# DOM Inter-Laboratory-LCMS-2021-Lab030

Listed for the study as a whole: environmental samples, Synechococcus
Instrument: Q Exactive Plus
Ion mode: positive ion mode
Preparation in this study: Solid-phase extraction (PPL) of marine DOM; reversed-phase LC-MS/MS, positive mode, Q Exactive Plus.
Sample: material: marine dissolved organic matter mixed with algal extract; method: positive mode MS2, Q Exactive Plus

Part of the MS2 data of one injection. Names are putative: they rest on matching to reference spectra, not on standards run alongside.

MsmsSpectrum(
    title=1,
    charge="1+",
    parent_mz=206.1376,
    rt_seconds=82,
    peakList=[(69.070, 35, "C5H9+"), (71.049, 109, "C4H7O+"), (74.060, 489, "C3H8NO+"), (84.080, 41, "C5H10N+"), (85.028, 35, "C4H5O2+"), (86.060, 63, "C4H8NO+"), (86.096, 395, "C5H12N+"), (87.044, 30), (88.075, 108, "C4H10NO+"), (97.028, 31, "C5H5O2+"), (97.064, 207, "C6H9O+"), (98.059, 153, "C5H8NO+"), (99.044, 705, "C5H7O2+"), (100.075, 57, "C5H10NO+"), (102.054, 38, "C4H8NO2+"), (111.043, 38, "C6H7O2+"), (112.075, 108, "C6H10NO+"), (113.059, 69, "C6H9O2+"), (114.054, 32), (114.091, 43, "C6H12NO+"), (115.075, 30), (118.086, 770, "C5H12NO2+"), (125.059, 40, "C7H9O2+"), (132.101, 175, "C6H14NO2+"), (142.086, 84, "C7H12NO2+"), (143.070, 63, "C7H11O3+"), (146.059, 71), (148.111, 31), (156.065, 65), (156.101, 62, "C8H14NO2+"), (171.064, 58), (174.112, 232, "C8H16NO3+"), (188.106, 52), (189.103, 38), (190.049, 39), (206.137, 999, "precursor")]
)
Ion formula C9H20NO4+; adduct and structure open.

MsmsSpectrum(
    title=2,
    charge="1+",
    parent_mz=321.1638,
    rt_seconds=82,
    peakList=[(60.044, 38), (82.065, 33), (84.044, 104, "C4H6NO+"), (85.028, 47, "C4H5O2+"), (98.060, 66, "C5H8NO+"), (99.043, 38), (110.059, 62, "C6H8NO+"), (111.043, 44, "C6H7O2+"), (126.054, 215, "C6H8NO2+"), (127.038, 44, "C6H7O3+"), (128.070, 52, "C6H10NO2+"), (134.059, 53, "C8H8NO+"), (138.054, 999, "C7H8NO2+"), (144.065, 273, "C6H10NO3+"), (152.070, 40, "C8H10NO2+"), (168.065, 398, "C8H10NO3+"), (176.106, 47, "C11H14NO+"), (177.113, 35), (180.100, 60, "C10H14NO2+"), (186.075, 534, "C8H12NO4+"), (193.096, 56, "C10H13N2O2+"), (194.080, 94, "C10H12NO3+"), (235.106, 46, "C12H15N2O3+"), (253.117, 46, "C12H17N2O4+"), (259.106, 39), (271.128, 61, "C12H19N2O5+"), (275.101, 68), (275.136, 48), (276.106, 537, "C11H18NO7+"), (277.120, 43), (277.155, 34), (289.138, 33), (303.095, 128), (303.132, 144), (303.164, 48), (304.137, 44)]
)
Ion formula C13H25N2O7+; adduct and structure open. Class: Organooxygen compounds.

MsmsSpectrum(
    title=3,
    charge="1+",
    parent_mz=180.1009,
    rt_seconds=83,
    peakList=[(57.033, 11), (83.049, 7), (86.096, 8), (96.080, 7), (105.033, 14, "C7H5O+"), (107.073, 6), (108.080, 8), (110.059, 11), (111.968, 17), (113.059, 18, "C6H9O2+"), (117.054, 12), (120.080, 14, "C8H10N+"), (121.031, 15), (121.064, 11), (122.059, 34, "C7H8NO+"), (122.096, 12), (123.080, 6), (129.978, 12), (131.069, 7), (134.059, 14, "C8H8NO+"), (134.096, 51, "C9H12N+"), (135.079, 8), (136.075, 37, "C8H10NO+"), (138.091, 10), (148.075, 28, "C9H10NO+"), (152.070, 63, "C8H10NO2+"), (152.106, 10), (157.973, 8), (162.018, 10), (162.054, 32), (162.090, 311, "C10H12NO+"), (162.126, 6), (163.049, 7), (163.084, 20), (174.984, 17), (180.101, 999, "precursor")]
)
Likely formula C10H13NO2 ([M+H]+, ion C10H14NO2+).
Chance of each structure for C10H13NO2 [M+H]+: 0.07 fusaric acid, CCCCc1ccc(C(=O)O)nc1; 0.06 CC(O)=C1CC(=O)C2=C1CCCN2; 0.87 none of these

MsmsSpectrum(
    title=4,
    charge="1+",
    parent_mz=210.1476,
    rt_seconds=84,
    peakList=[(59.049, 12, "C3H7O+"), (70.065, 17, "C4H8N+"), (71.012, 16, "C3H3O2+"), (83.049, 26, "C5H7O+"), (85.028, 56, "C4H5O2+"), (85.064, 22, "C5H9O+"), (87.044, 154, "C4H7O2+"), (99.044, 39, "C5H7O2+"), (101.059, 15, "C5H9O2+"), (110.059, 12, "C6H8NO+"), (111.043, 27, "C6H7O2+"), (129.054, 31), (136.075, 18, "C8H10NO+"), (137.060, 11, "C8H9O2+"), (143.070, 37), (149.059, 15), (150.054, 12), (150.090, 21, "C9H12NO+"), (150.127, 18, "C10H16N+"), (151.039, 22), (151.074, 26, "C9H11O2+"), (152.070, 77, "C8H10NO2+"), (161.080, 15), (164.069, 21), (164.106, 33, "C10H14NO+"), (164.142, 13, "C11H18N+"), (165.101, 10), (174.091, 15), (182.080, 19), (192.064, 41), (192.100, 84), (192.137, 82, "C12H18NO+"), (193.046, 18), (193.097, 13), (195.074, 19), (210.147, 999, "precursor")]
)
Ion formula C12H20NO2+; adduct and structure open.

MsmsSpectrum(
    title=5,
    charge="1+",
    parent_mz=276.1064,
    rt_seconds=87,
    peakList=[(58.065, 12), (81.033, 18), (84.044, 46, "C4H6NO+"), (96.044, 44, "C5H6NO+"), (97.028, 19), (98.059, 65, "C5H8NO+"), (99.043, 15), (109.028, 26), (126.054, 190, "C6H8NO2+"), (127.038, 21), (138.054, 999, "C7H8NO2+"), (144.065, 222, "C6H10NO3+"), (168.065, 214, "C8H10NO3+"), (186.075, 148, "C8H12NO4+")]
)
Ion formula C11H18NO7+; adduct and structure open.

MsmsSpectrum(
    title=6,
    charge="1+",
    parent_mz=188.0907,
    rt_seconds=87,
    peakList=[(60.044, 160, "C2H6NO+"), (69.033, 132, "C4H5O+"), (72.044, 51, "C3H6NO+"), (72.080, 63, "C4H10N+"), (82.065, 64, "C5H8N+"), (83.049, 168, "C5H7O+"), (84.044, 735, "C4H6NO+"), (84.080, 48, "C5H10N+"), (85.028, 92, "C4H5O2+"), (85.064, 103), (86.059, 130, "C4H8NO+"), (86.096, 68, "C5H12N+"), (87.044, 60, "C4H7O2+"), (96.044, 236, "C5H6NO+"), (97.028, 212, "C5H5O2+"), (97.064, 62), (99.043, 124, "C5H7O2+"), (100.075, 148, "C5H10NO+"), (102.054, 62, "C4H8NO2+"), (110.059, 217, "C6H8NO+"), (111.043, 543, "C6H7O2+"), (114.054, 288, "C5H8NO2+"), (125.059, 76, "C7H9O2+"), (126.054, 767, "C6H8NO2+"), (127.075, 49), (128.070, 999, "C6H10NO2+"), (129.054, 104), (138.054, 150, "C7H8NO2+"), (142.085, 68, "C7H12NO2+"), (146.080, 171, "C6H12NO3+"), (152.069, 52, "C8H10NO2+"), (153.053, 47), (156.065, 192), (170.080, 356, "C8H12NO3+"), (170.116, 51), (188.090, 360, "precursor")]
)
Level 3: related to the [M+H]+ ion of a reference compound, CCC(=O)NC(CCC(=O)O)C(=O)O, with -O (-15.9949 Da). 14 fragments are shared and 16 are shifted. Likely C8H13NO4, observed as [M+H]+. The formula is firmer than the structure.

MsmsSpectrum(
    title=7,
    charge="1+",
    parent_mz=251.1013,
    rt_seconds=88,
    peakList=[(59.049, 7, "C3H7O+"), (95.049, 12, "C6H7O+"), (99.043, 5), (101.059, 25, "C5H9O2+"), (123.080, 40, "C8H11O+"), (127.075, 12, "C7H11O2+"), (153.090, 7, "C9H13O2+"), (161.106, 77, "C10H13N2+"), (165.090, 7, "C10H13O2+"), (189.101, 71, "C11H13N2O+"), (190.085, 6, "C11H12NO2+"), (191.082, 6), (205.098, 10), (207.111, 24, "C11H15N2O2+"), (215.081, 14, "C12H11N2O2+"), (233.058, 9), (233.091, 137, "C12H13N2O3+"), (233.126, 22), (234.074, 7, "C12H12NO4+"), (234.112, 6), (251.102, 999, "precursor")]
)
Ion formula C12H15N2O4+; adduct and structure open.

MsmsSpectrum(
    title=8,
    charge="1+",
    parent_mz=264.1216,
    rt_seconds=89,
    peakList=[(83.049, 13, "C5H7O+"), (84.044, 52, "C4H6NO+"), (85.028, 18, "C4H5O2+"), (98.059, 18, "C5H8NO+"), (104.070, 13, "C4H10NO2+"), (109.028, 17, "C6H5O2+"), (110.060, 19, "C6H8NO+"), (111.043, 22, "C6H7O2+"), (126.054, 105, "C6H8NO2+"), (127.038, 28, "C6H7O3+"), (128.070, 41, "C6H10NO2+"), (137.023, 26, "C7H5O3+"), (140.070, 24, "C7H10NO2+"), (142.085, 13, "C7H12NO2+"), (146.080, 16, "C6H12NO3+"), (169.049, 36, "C8H9O4+"), (170.080, 11, "C8H12NO3+"), (179.033, 16, "C9H7O4+"), (190.084, 14), (196.059, 14, "C9H10NO4+"), (196.096, 20, "C10H14NO3+"), (202.121, 18, "C13H16NO+"), (204.101, 15, "C12H14NO2+"), (211.059, 13), (214.106, 33, "C10H16NO4+"), (218.116, 26, "C13H16NO2+"), (219.112, 10), (220.132, 31, "C13H18NO2+"), (228.101, 11, "C14H14NO2+"), (229.069, 12), (232.116, 38), (246.110, 55, "C14H16NO3+"), (246.151, 16), (247.079, 14), (247.111, 16), (264.122, 999, "precursor")]
)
Ion formula C14H18NO4+; adduct and structure open.

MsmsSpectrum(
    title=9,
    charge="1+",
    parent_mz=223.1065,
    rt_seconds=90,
    peakList=[(69.034, 26), (75.045, 13), (85.029, 16), (93.071, 18), (95.049, 24, "C6H7O+"), (95.086, 17), (99.044, 19), (101.059, 40, "C5H9O2+"), (107.085, 18), (109.100, 36, "C8H13+"), (121.065, 16), (123.080, 33, "C8H11O+"), (129.054, 26, "C6H9O3+"), (136.075, 46, "C8H10NO+"), (137.095, 31, "C9H13O+"), (149.022, 14), (149.095, 16), (150.091, 14), (161.069, 23), (161.082, 18), (163.086, 83, "C9H11N2O+"), (164.069, 15), (177.102, 64, "C10H13N2O+"), (178.085, 29, "C10H12NO2+"), (179.081, 151, "C9H11N2O2+"), (179.115, 19), (181.097, 13), (195.112, 17), (200.971, 14), (205.012, 16), (205.043, 15), (205.060, 16), (205.096, 578, "C11H13N2O2+"), (205.134, 19), (206.080, 43, "C11H12NO3+"), (223.107, 999, "precursor")]
)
Ion formula C11H15N2O3+; adduct and structure open.

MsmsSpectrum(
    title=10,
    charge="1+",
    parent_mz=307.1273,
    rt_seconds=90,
    peakList=[(59.060, 40, "C2H7N2+"), (74.063, 7), (83.049, 8, "C5H7O+"), (85.028, 9, "C4H5O2+"), (85.064, 6, "C5H9O+"), (87.044, 6, "C4H7O2+"), (95.049, 8, "C6H7O+"), (97.028, 6, "C5H5O2+"), (99.043, 7, "C5H7O2+"), (110.060, 9, "C6H8NO+"), (111.043, 7, "C6H7O2+"), (113.059, 7, "C6H9O2+"), (126.054, 7, "C6H8NO2+"), (127.038, 9, "C6H7O3+"), (129.054, 6, "C6H9O3+"), (138.054, 6, "C7H8NO2+"), (152.070, 8, "C8H10NO2+"), (219.111, 8, "C12H15N2O2+"), (243.075, 6, "C13H11N2O3+"), (243.111, 8, "C14H15N2O2+"), (245.127, 33, "C14H17N2O2+"), (246.111, 8, "C14H16NO3+"), (247.106, 8, "C13H15N2O3+"), (248.942, 7), (261.089, 18), (261.122, 25, "C14H17N2O3+"), (263.099, 6), (263.138, 19, "C14H19N2O3+"), (263.178, 7), (271.106, 13, "C15H15N2O3+"), (279.132, 13, "C14H19N2O4+"), (289.081, 22), (289.117, 131, "C15H17N2O4+"), (289.152, 17), (290.101, 10, "C15H16NO5+"), (307.128, 999, "precursor")]
)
Ion formula C15H19N2O5+; adduct and structure open.

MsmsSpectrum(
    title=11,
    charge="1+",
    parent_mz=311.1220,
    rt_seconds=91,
    peakList=[(70.065, 36), (84.044, 279, "C4H6NO+"), (85.028, 26), (86.096, 336), (95.049, 30), (99.043, 27), (110.060, 31), (119.048, 75, "C8H7O+"), (123.043, 177, "C7H7O2+"), (124.075, 26), (130.049, 164, "C5H8NO3+"), (136.075, 864, "C8H10NO+"), (147.043, 146, "C9H7O2+"), (152.069, 29), (165.054, 999, "C9H9O3+"), (182.080, 897, "C9H12NO3+"), (198.075, 52), (202.085, 157, "C12H12NO2+"), (204.101, 29), (206.080, 34), (247.105, 62), (248.090, 155, "C13H14NO4+"), (249.122, 53), (251.102, 62), (252.084, 26), (265.117, 98), (265.153, 31), (266.098, 46), (267.133, 39), (275.100, 85), (276.086, 40), (293.074, 26), (293.111, 308), (293.150, 79), (294.095, 226, "C14H16NO6+"), (311.123, 969, "precursor")]
)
Formula C14H18N2O6, ion [M+H]+. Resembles Glutamyltyrosine (NC(CCC(=O)NC(Cc1ccc(O)cc1)C(=O)O)C(=O)O) but not peak for peak; possibly an isomer. (Carboxylic acids and derivatives)

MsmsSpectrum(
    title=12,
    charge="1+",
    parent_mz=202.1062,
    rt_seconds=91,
    peakList=[(60.044, 354, "C2H6NO+"), (71.949, 88), (72.044, 140, "C3H6NO+"), (75.044, 464, "C3H7O2+"), (81.069, 93, "C6H9+"), (83.049, 589, "C5H7O+"), (84.044, 626, "C4H6NO+"), (84.080, 109, "C5H10N+"), (86.059, 88, "C4H8NO+"), (95.085, 125, "C7H11+"), (96.080, 92, "C6H10N+"), (97.064, 365, "C6H9O+"), (98.059, 173, "C5H8NO+"), (99.043, 999, "C5H7O2+"), (100.075, 233, "C5H10NO+"), (102.091, 88, "C5H12NO+"), (110.059, 194, "C6H8NO+"), (111.043, 757, "C6H7O2+"), (113.059, 503, "C6H9O2+"), (124.075, 221, "C7H10NO+"), (125.059, 428, "C7H9O2+"), (126.054, 123, "C6H8NO2+"), (128.070, 350, "C6H10NO2+"), (130.085, 246, "C6H12NO2+"), (140.070, 106, "C7H10NO2+"), (141.090, 350, "C8H13O2+"), (142.049, 95, "C6H8NO3+"), (142.085, 435, "C7H12NO2+"), (143.070, 240, "C7H11O3+"), (144.101, 151, "C7H14NO2+"), (152.070, 111, "C8H10NO2+"), (166.085, 135, "C9H12NO2+"), (170.080, 161, "C8H12NO3+"), (184.096, 228, "C9H14NO3+"), (184.132, 95), (202.105, 519, "precursor")]
)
Ion formula C9H16NO4+; adduct and structure open. May be an in-source fragment.

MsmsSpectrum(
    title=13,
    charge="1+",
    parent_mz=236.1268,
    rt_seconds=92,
    peakList=[(58.065, 7, "C3H8N+"), (72.901, 10), (83.049, 7, "C5H7O+"), (95.048, 8, "C6H7O+"), (97.028, 7, "C5H5O2+"), (97.064, 8, "C6H9O+"), (99.044, 7, "C5H7O2+"), (111.044, 8, "C6H7O2+"), (116.070, 8, "C5H10NO2+"), (121.075, 15), (126.055, 7, "C6H8NO2+"), (138.055, 9, "C7H8NO2+"), (141.054, 60, "C7H9O3+"), (146.059, 22, "C9H8NO+"), (152.056, 12), (162.090, 12, "C10H12NO+"), (164.070, 31, "C9H10NO2+"), (172.096, 8, "C8H14NO3+"), (176.069, 8, "C10H10NO2+"), (176.106, 20, "C11H14NO+"), (177.053, 8, "C10H9O3+"), (178.085, 9, "C10H12NO2+"), (183.065, 9), (186.075, 9), (190.085, 19, "C11H12NO2+"), (190.121, 19, "C12H16NO+"), (191.118, 7), (192.065, 7, "C10H10NO3+"), (192.100, 12, "C11H14NO2+"), (201.075, 12), (208.094, 8), (218.081, 49), (218.117, 59, "C13H16NO2+"), (218.137, 12), (218.156, 8), (236.128, 999, "precursor")]
)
Ion formula C13H18NO3+; adduct and structure open.

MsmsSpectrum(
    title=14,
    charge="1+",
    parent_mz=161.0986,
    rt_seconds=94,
    peakList=[(71.013, 11), (71.049, 767, "C4H7O+"), (72.052, 12), (83.049, 18), (84.044, 10), (84.959, 24), (85.028, 17), (87.044, 16), (99.044, 31), (99.080, 999, "C6H11O+"), (100.083, 22), (101.023, 13), (101.949, 16), (102.054, 84), (105.069, 13), (115.038, 12), (116.070, 21), (134.026, 16), (137.986, 34), (138.033, 21), (138.985, 11), (161.098, 292, "precursor")]
)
Ion formula C8H17OS+; adduct and structure open.
Chance of each structure for C8H17OS [M]+: 0.06 CCCC(=O)CC[S+](C)C (in silico); 0.04 CC(=O)CCCC[S+](C)C (in silico); 0.03 CC(C)C(=O)CC[S+](C)C (in silico); 0.87 none of these

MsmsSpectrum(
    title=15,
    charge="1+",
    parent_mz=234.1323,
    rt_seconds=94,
    peakList=[(55.054, 188, "C4H7+"), (57.070, 196, "C4H9+"), (59.049, 150, "C3H7O+"), (60.044, 188, "C2H6NO+"), (60.081, 97, "C3H10N+"), (71.049, 171, "C4H7O+"), (72.044, 134, "C3H6NO+"), (72.080, 132, "C4H10N+"), (83.049, 528, "C5H7O+"), (87.080, 145, "C5H11O+"), (90.054, 126, "C3H8NO2+"), (97.064, 147, "C6H9O+"), (99.044, 753, "C5H7O2+"), (101.059, 568, "C5H9O2+"), (110.060, 98, "C6H8NO+"), (111.043, 346, "C6H7O2+"), (113.059, 207, "C6H9O2+"), (114.091, 101, "C6H12NO+"), (115.075, 220, "C6H11O2+"), (124.075, 162, "C7H10NO+"), (125.059, 205, "C7H9O2+"), (126.091, 246, "C7H12NO+"), (128.070, 170, "C6H10NO2+"), (142.086, 277, "C7H12NO2+"), (143.070, 181, "C7H11O3+"), (144.101, 332, "C7H14NO2+"), (152.070, 112, "C8H10NO2+"), (155.069, 174, "C8H11O3+"), (166.085, 245, "C9H12NO2+"), (170.080, 188, "C8H12NO3+"), (172.096, 999, "C8H14NO3+"), (184.096, 194, "C9H14NO3+"), (202.106, 572, "C9H16NO4+"), (202.143, 320), (216.100, 135), (216.120, 104)]
)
Likely formula C10H19NO5 ([M+H]+, ion C10H20NO5+).

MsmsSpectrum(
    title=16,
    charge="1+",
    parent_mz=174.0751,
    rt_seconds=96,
    peakList=[(56.049, 27), (58.029, 34), (58.065, 10), (60.044, 12), (68.049, 23), (72.044, 56, "C3H6NO+"), (82.028, 19), (83.012, 15), (85.064, 17), (86.059, 62, "C4H8NO+"), (87.043, 12), (88.039, 10), (88.075, 45, "C4H10NO+"), (96.044, 136, "C5H6NO+"), (97.028, 12), (98.060, 17), (98.096, 13), (100.039, 376, "C4H6NO2+"), (100.075, 11), (101.059, 11), (113.059, 12), (114.054, 125, "C5H8NO2+"), (115.038, 18), (118.049, 17), (128.070, 332, "C6H10NO2+"), (128.106, 14), (132.065, 999, "C5H10NO3+"), (133.068, 11), (142.049, 340, "C6H8NO3+"), (156.065, 127, "C7H10NO3+"), (156.101, 13), (156.137, 10), (174.075, 116, "precursor")]
)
Likely formula C7H11NO4 ([M+H]+, ion C7H12NO4+).

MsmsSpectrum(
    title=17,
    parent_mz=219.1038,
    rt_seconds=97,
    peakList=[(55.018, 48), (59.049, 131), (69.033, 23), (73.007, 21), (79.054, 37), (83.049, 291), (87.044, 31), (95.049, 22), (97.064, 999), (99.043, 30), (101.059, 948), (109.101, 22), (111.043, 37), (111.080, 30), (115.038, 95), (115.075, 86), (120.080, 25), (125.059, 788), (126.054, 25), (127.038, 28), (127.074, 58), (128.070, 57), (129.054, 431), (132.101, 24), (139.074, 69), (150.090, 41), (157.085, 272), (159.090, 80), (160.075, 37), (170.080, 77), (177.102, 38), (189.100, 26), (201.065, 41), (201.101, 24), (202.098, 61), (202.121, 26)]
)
Not annotated.

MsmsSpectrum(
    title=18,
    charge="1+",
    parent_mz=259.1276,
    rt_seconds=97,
    peakList=[(70.065, 278, "C4H8N+"), (84.044, 101, "C4H6NO+"), (116.070, 31), (130.049, 39), (130.086, 999, "C6H12NO2+"), (138.054, 10), (213.122, 20), (241.116, 22), (242.101, 195, "C11H16NO5+"), (259.129, 90, "precursor")]
)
Likely formula C11H18N2O5 ([M+H]+, ion C11H19N2O5+). Class: Carboxylic acids and derivatives.
Chance of each structure for C11H18N2O5 [M+H]+: 0.14 COC(=O)C1CCCN1C(=O)CCC(N)C(=O)O (in silico); 0.86 none of these
